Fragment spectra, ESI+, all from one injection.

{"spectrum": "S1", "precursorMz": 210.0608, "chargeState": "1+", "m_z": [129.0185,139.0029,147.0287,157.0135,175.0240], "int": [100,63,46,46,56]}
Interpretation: Neutral formula C6H8O7 ([M+NH4]+); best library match Citric acid, SMILES O=C(O)CC(O)(CC(=O)O)C(=O)O. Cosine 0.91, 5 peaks.
Assigned peaks: 175.0240 C6H7O6+; 157.0135 C6H5O5+; 147.0287 C5H7O5+; 129.0185 C5H5O4+

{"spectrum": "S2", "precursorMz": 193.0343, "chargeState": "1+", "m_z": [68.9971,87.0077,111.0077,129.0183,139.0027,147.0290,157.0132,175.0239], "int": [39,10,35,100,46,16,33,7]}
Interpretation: Putatively Citric acid (C6H8O7, [M+H]+): O=C(O)CC(O)(CC(=O)O)C(=O)O. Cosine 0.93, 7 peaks.
Assigned peaks: 157.0132 C6H5O5+; 147.0290 C5H7O5+; 129.0183 C5H5O4+; 111.0077 C5H3O3+; 87.0077 C3H3O3+; 68.9971 C3HO2+

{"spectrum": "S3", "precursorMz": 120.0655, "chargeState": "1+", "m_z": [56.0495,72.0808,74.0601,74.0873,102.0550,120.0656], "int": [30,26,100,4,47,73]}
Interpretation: Ion C4H10NO3+, likely [M+H]+ of C4H9NO3; structure open. Likely class: Carboxylic acids and derivatives. Estimated probability 0.99.
Assigned peaks: 120.0656 precursor; 102.0550 C4H8NO2+; 74.0601 C3H8NO+; 56.0495 C3H6N+
Structure candidates for C4H9NO3 [M+H]+, most likely first: threonine, CC(O)C(N)C(=O)O 0.16; other 0.84

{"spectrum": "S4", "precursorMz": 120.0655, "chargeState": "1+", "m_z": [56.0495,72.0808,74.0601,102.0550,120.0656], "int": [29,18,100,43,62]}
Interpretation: Ion C4H10NO3+, likely [M+H]+ of C4H9NO3; structure open. Likely class: Carboxylic acids and derivatives. Estimated probability 0.99.
Assigned peaks: 120.0656 precursor; 102.0550 C4H8NO2+; 74.0601 C3H8NO+; 56.0495 C3H6N+
Structure candidates for C4H9NO3 [M+H]+, most likely first: threonine, CC(O)C(N)C(=O)O 0.16; other 0.84

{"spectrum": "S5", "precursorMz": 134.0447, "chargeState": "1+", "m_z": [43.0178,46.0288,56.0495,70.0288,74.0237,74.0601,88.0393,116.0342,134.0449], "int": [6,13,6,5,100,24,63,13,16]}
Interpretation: Putatively Aspartic acid (C4H7NO4, [M+H]+): NC(CC(=O)O)C(=O)O. Compound class: Organic acids and derivatives / Carboxylic acids and derivatives. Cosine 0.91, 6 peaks.
Assigned peaks: 134.0449 precursor; 116.0342 C4H6NO3+; 88.0393 C3H6NO2+; 74.0237 C2H4NO2+; 70.0288 C3H4NO+; 46.0288 CH4NO+; 43.0178 C2H3O+

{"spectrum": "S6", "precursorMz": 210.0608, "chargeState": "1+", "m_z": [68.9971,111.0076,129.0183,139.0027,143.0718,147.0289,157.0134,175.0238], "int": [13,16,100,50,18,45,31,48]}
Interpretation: [M+NH4]+, C6H8O7, O=C(O)CC(O)(CC(=O)O)C(=O)O, Citric acid [level 2]. Compound class: Organic acids and derivatives / Carboxylic acids and derivatives. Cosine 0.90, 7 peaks.
Assigned peaks: 175.0238 C6H7O6+; 157.0134 C6H5O5+; 147.0289 C5H7O5+; 129.0183 C5H5O4+; 111.0076 C5H3O3+; 68.9971 C3HO2+

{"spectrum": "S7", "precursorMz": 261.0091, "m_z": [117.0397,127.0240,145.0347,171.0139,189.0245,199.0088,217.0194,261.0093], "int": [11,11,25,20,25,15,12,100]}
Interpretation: Unknown.

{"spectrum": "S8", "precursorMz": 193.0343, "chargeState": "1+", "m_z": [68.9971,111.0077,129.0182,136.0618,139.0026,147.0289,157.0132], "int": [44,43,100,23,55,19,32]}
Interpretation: Citric acid, C6H8O7, [M+H]+, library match (level 2). SMILES O=C(O)CC(O)(CC(=O)O)C(=O)O. Class: Carboxylic acids and derivatives. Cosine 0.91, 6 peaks.
Assigned peaks: 157.0132 C6H5O5+; 147.0289 C5H7O5+; 129.0182 C5H5O4+; 111.0077 C5H3O3+; 68.9971 C3HO2+

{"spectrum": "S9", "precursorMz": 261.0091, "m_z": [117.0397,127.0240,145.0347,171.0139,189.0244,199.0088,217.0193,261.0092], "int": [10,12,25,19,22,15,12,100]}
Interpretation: Unknown.

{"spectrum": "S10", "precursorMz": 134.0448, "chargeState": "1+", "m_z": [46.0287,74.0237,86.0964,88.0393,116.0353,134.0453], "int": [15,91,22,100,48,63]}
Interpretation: [M+H]+ of C4H7NO4: Aspartic acid, NC(CC(=O)O)C(=O)O. Likely class: Carboxylic acids and derivatives. Estimated probability 0.95.
Assigned peaks: 134.0453 precursor; 88.0393 C3H6NO2+; 74.0237 C2H4NO2+; 46.0287 CH4NO+
Structure candidates for C4H7NO4 [M+H]+, most likely first: Aspartic acid, NC(CC(=O)O)C(=O)O 0.95; other 0.05

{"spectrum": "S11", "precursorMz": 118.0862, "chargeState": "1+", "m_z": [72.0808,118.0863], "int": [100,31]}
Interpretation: Ion formula C5H12NO2+; adduct and structure open. Estimated probability 1.00.
Assigned peaks: 118.0863 precursor; 72.0808 C4H10N+

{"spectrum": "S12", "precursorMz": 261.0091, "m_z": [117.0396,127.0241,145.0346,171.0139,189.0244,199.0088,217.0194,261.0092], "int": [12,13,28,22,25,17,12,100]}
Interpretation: No annotation.

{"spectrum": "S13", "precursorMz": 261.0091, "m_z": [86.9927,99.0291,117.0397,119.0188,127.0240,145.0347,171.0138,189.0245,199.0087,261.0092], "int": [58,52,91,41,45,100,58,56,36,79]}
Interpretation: No annotation.

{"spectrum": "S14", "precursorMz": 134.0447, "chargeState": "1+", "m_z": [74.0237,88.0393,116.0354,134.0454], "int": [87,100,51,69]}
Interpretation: [M+H]+ of C4H7NO4: Aspartic acid, NC(CC(=O)O)C(=O)O. Likely class: Carboxylic acids and derivatives. Estimated probability 0.97.
Assigned peaks: 134.0454 precursor; 88.0393 C3H6NO2+; 74.0237 C2H4NO2+
Structure candidates for C4H7NO4 [M+H]+, most likely first: Aspartic acid, NC(CC(=O)O)C(=O)O 0.97; other 0.03

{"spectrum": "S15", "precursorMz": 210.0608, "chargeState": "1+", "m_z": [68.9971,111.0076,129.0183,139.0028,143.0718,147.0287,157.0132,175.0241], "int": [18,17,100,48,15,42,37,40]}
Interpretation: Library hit: Citric acid; C6H8O7; [M+NH4]+; O=C(O)CC(O)(CC(=O)O)C(=O)O. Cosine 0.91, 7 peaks.
Assigned peaks: 175.0241 C6H7O6+; 157.0132 C6H5O5+; 147.0287 C5H7O5+; 129.0183 C5H5O4+; 111.0076 C5H3O3+; 68.9971 C3HO2+

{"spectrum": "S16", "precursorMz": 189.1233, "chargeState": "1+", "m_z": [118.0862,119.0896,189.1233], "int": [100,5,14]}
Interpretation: Ion C8H17N2O3+, likely [M+H]+ of C8H16N2O3; structure open. Likely class: Carboxylic acids and derivatives. Estimated probability 0.94.
Assigned peaks: 189.1233 precursor; 118.0862 C5H12NO2+

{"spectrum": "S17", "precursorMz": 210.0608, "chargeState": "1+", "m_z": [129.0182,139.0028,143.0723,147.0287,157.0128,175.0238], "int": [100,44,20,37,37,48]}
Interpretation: Putatively Citric acid (C6H8O7, [M+NH4]+): O=C(O)CC(O)(CC(=O)O)C(=O)O. Belongs to Carboxylic acids and derivatives. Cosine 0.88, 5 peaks.
Assigned peaks: 175.0238 C6H7O6+; 157.0128 C6H5O5+; 147.0287 C5H7O5+; 129.0182 C5H5O4+

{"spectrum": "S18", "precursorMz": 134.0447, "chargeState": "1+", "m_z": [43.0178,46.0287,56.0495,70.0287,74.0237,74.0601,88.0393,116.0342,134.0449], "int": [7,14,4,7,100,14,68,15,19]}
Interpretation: Putatively Aspartic acid (C4H7NO4, [M+H]+): NC(CC(=O)O)C(=O)O. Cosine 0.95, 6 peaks.
Assigned peaks: 134.0449 precursor; 116.0342 C4H6NO3+; 88.0393 C3H6NO2+; 74.0237 C2H4NO2+; 70.0287 C3H4NO+; 46.0287 CH4NO+; 43.0178 C2H3O+

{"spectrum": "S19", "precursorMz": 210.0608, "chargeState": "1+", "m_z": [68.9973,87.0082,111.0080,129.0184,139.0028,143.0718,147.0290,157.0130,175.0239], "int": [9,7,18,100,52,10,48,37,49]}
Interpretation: [M+NH4]+ of Citric acid (C6H8O7); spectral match. O=C(O)CC(O)(CC(=O)O)C(=O)O. Compound class: Organic acids and derivatives > Carboxylic acids and derivatives. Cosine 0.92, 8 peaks.
Assigned peaks: 175.0239 C6H7O6+; 157.0130 C6H5O5+; 147.0290 C5H7O5+; 129.0184 C5H5O4+; 111.0080 C5H3O3+; 87.0082 C3H3O3+; 68.9973 C3HO2+

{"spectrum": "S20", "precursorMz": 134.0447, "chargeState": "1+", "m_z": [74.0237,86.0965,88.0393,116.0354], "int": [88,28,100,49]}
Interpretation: [M+H]+ of C4H7NO4: Aspartic acid, NC(CC(=O)O)C(=O)O. Likely class: Carboxylic acids and derivatives. Estimated probability 0.95.
Assigned peaks: 88.0393 C3H6NO2+; 74.0237 C2H4NO2+
Structure candidates for C4H7NO4 [M+H]+, most likely first: Aspartic acid, NC(CC(=O)O)C(=O)O 0.95; other 0.05

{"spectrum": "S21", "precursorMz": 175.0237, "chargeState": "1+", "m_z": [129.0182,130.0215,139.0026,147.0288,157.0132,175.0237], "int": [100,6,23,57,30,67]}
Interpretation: Ion formula C6H7O6+; adduct and structure open. May be an in-source fragment. Estimated probability 1.00. May be an in-source fragment of S15.
Assigned peaks: 175.0237 precursor; 157.0132 C6H5O5+; 147.0288 C5H7O5+; 129.0182 C5H5O4+

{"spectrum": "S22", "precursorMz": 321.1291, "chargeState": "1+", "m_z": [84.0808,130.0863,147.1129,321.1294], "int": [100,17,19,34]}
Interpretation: Ion C12H21N2O8+, likely [M+H]+ of C12H20N2O8; structure open. Likely class: Carboxylic acids and derivatives. Estimated probability 1.00.
Assigned peaks: 321.1294 precursor; 147.1129 C6H15N2O2+; 130.0863 C6H12NO2+; 84.0808 C5H10N+
Structure candidates for C12H20N2O8 [M+H]+, most likely first: NCCCCC(NC(=O)C(O)(CC(=O)O)CC(=O)O)C(=O)O (in silico) 0.07; NCCCCC(NC(=O)CC(O)(CC(=O)O)C(=O)O)C(=O)O (in silico) 0.05; NC(CCCCNC(=O)C(O)(CC(=O)O)CC(=O)O)C(=O)O 0.05; other 0.83

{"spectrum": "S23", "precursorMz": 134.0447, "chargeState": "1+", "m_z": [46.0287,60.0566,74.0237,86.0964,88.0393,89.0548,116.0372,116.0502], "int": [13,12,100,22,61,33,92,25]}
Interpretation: [M+H]+ of C4H7NO4: Aspartic acid, NC(CC(=O)O)C(=O)O. Likely class: Carboxylic acids and derivatives. Estimated probability 0.93.
Assigned peaks: 88.0393 C3H6NO2+; 74.0237 C2H4NO2+; 46.0287 CH4NO+
Structure candidates for C4H7NO4 [M+H]+, most likely first: Aspartic acid, NC(CC(=O)O)C(=O)O 0.93; other 0.07

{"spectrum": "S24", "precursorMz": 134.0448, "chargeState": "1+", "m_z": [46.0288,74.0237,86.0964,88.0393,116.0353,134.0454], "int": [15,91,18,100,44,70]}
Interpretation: [M+H]+ of C4H7NO4: Aspartic acid, NC(CC(=O)O)C(=O)O. Estimated probability 0.95.
Assigned peaks: 134.0454 precursor; 88.0393 C3H6NO2+; 74.0237 C2H4NO2+; 46.0288 CH4NO+
Structure candidates for C4H7NO4 [M+H]+, most likely first: Aspartic acid, NC(CC(=O)O)C(=O)O 0.95; other 0.05

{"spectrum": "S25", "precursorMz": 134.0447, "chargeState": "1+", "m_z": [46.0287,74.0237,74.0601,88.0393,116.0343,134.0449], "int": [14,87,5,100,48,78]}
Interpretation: [M+H]+ of C4H7NO4: Aspartic acid, NC(CC(=O)O)C(=O)O. Likely class: Carboxylic acids and derivatives. Estimated probability 0.96.
Assigned peaks: 134.0449 precursor; 116.0343 C4H6NO3+; 88.0393 C3H6NO2+; 74.0237 C2H4NO2+; 46.0287 CH4NO+
Structure candidates for C4H7NO4 [M+H]+, most likely first: Aspartic acid, NC(CC(=O)O)C(=O)O 0.96; other 0.04

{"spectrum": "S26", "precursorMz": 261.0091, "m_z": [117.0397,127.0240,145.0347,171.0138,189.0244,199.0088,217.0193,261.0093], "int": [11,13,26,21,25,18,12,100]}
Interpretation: Unassigned.

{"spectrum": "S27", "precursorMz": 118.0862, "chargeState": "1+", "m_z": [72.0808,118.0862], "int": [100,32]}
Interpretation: Ion formula C5H12NO2+; adduct and structure open. Estimated probability 1.00.
Assigned peaks: 118.0862 precursor; 72.0808 C4H10N+

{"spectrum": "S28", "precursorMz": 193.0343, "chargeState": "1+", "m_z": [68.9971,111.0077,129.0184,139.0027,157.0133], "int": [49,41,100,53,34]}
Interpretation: Level 2: Citric acid | C6H8O7 | [M+H]+ | O=C(O)CC(O)(CC(=O)O)C(=O)O. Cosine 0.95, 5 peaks.
Assigned peaks: 157.0133 C6H5O5+; 129.0184 C5H5O4+; 111.0077 C5H3O3+; 68.9971 C3HO2+

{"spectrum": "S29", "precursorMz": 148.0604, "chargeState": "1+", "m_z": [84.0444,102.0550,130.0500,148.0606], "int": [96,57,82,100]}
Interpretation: C5H9NO4, seen as [M+H]+. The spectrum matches glutamic acid, NC(CCC(=O)O)C(=O)O (MSI level 2). Class: Carboxylic acids and derivatives.
Assigned peaks: 148.0606 precursor; 130.0500 C5H8NO3+; 102.0550 C4H8NO2+; 84.0444 C4H6NO+

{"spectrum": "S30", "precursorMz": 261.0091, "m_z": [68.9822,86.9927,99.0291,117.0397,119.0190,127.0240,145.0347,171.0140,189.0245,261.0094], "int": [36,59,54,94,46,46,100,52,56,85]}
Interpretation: No annotation.

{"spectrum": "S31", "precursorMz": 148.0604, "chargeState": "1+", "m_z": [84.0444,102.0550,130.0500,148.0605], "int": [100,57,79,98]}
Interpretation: [M+H]+, C5H9NO4, NC(CCC(=O)O)C(=O)O, glutamic acid [level 2]. (Organic acids and derivatives / Carboxylic acids and derivatives).
Assigned peaks: 148.0605 precursor; 130.0500 C5H8NO3+; 102.0550 C4H8NO2+; 84.0444 C4H6NO+

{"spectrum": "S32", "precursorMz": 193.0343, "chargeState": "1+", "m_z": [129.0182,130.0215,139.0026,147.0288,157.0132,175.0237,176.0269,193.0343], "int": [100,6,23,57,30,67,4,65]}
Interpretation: Putatively Citric acid (C6H8O7, [M+H]+): O=C(O)CC(O)(CC(=O)O)C(=O)O. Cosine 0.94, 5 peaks.
Assigned peaks: 193.0343 precursor; 175.0237 C6H7O6+; 157.0132 C6H5O5+; 147.0288 C5H7O5+; 129.0182 C5H5O4+

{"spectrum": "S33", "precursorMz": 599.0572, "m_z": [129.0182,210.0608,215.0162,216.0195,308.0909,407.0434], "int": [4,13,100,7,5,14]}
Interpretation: No annotation.

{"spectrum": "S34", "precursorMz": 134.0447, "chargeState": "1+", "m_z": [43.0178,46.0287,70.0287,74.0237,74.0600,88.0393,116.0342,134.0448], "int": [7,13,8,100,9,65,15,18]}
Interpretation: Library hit: Aspartic acid; C4H7NO4; [M+H]+; NC(CC(=O)O)C(=O)O. Compound class: Organic acids and derivatives > Carboxylic acids and derivatives. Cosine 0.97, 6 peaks.
Assigned peaks: 134.0448 precursor; 116.0342 C4H6NO3+; 88.0393 C3H6NO2+; 74.0237 C2H4NO2+; 70.0287 C3H4NO+; 46.0287 CH4NO+; 43.0178 C2H3O+

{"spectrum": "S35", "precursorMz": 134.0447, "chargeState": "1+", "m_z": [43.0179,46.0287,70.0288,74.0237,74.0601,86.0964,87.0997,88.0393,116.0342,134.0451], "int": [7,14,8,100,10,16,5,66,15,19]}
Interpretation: [M+H]+ of Aspartic acid (C4H7NO4); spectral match. O=C(O)C(N)CC(=O)O. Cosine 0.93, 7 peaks.
Assigned peaks: 134.0451 precursor; 116.0342 C4H6NO3+; 88.0393 C3H6NO2+; 74.0237 C2H4NO2+; 70.0288 C3H4NO+; 46.0287 CH4NO+; 43.0179 C2H3O+

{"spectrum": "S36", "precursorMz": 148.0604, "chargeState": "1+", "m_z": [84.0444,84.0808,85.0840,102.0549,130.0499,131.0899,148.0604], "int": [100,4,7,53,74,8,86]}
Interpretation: [M+H]+ of C5H9NO4: glutamic acid, NC(CCC(=O)O)C(=O)O. Estimated probability 0.92.
Assigned peaks: 148.0604 precursor; 130.0499 C5H8NO3+; 102.0549 C4H8NO2+; 84.0444 C4H6NO+
Structure candidates for C5H9NO4 [M+H]+, most likely first: glutamic acid, NC(CCC(=O)O)C(=O)O 0.92; other 0.08

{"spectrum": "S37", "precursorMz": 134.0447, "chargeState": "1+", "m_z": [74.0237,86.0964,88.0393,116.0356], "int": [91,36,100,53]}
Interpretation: [M+H]+ of C4H7NO4: Aspartic acid, NC(CC(=O)O)C(=O)O. Likely class: Carboxylic acids and derivatives. Estimated probability 0.95.
Assigned peaks: 88.0393 C3H6NO2+; 74.0237 C2H4NO2+
Structure candidates for C4H7NO4 [M+H]+, most likely first: Aspartic acid, NC(CC(=O)O)C(=O)O 0.95; other 0.05

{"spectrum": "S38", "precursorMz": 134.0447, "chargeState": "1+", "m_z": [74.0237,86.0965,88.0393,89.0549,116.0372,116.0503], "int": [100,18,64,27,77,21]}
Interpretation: [M+H]+ of C4H7NO4: Aspartic acid, NC(CC(=O)O)C(=O)O. Likely class: Carboxylic acids and derivatives. Estimated probability 0.92.
Assigned peaks: 88.0393 C3H6NO2+; 74.0237 C2H4NO2+
Structure candidates for C4H7NO4 [M+H]+, most likely first: Aspartic acid, NC(CC(=O)O)C(=O)O 0.92; other 0.08
